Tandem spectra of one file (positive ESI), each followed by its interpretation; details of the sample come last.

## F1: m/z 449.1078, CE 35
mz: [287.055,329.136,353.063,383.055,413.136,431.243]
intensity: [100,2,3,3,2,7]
ann: ["C15H11O6+",null,null,null,null,null]
Annotation?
Ion formula C21H21O11+; adduct and structure open. Retention time: 2790 s.

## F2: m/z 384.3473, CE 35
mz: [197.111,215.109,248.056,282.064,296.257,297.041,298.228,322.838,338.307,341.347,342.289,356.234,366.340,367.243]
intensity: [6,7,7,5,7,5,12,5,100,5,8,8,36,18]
ann: [null,null,null,null,null,null,null,null,"C21H40NO2+ loss of C2H6O",null,null,null,null,null]
Annotation?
Ion formula C23H46NO3+; adduct and structure open. Retention time: 5280 s.
Possible structures for C23H45NO3 [M+H]+ (probability): Serinolamide A, CCCCCCCCCCCCCC=CCCC(=O)N(C)C(CO)COC 0.18 | something else 0.82

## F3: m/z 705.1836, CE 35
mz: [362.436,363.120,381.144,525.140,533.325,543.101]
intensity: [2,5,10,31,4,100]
ann: [null,"C23H17F2O2+","C27H19F2+",null,null,"C19H24FO17+"]
What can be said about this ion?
Level 4: C30H34F2O17 | [M+H]+. Retention time: 795 s.

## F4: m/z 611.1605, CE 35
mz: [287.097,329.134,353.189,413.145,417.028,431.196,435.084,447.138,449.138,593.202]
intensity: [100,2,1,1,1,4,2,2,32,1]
ann: ["C9H19O10+",null,null,null,null,null,null,null,null,null]
Annotation?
Ion formula C27H31O16+; adduct and structure open. Retention time: 2516 s.

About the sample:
Listed for the study as a whole: Petroselinum crispum, blank sample
Acquired on: LTQ-FT (Thermo Fisher Scientific)
This injection: cultivar: Paramount; organism: Petroselinum crispum; tissue: shoot; treatment: greenhouse grown, 15N labeled
Project: LC-MS analysis of parsley
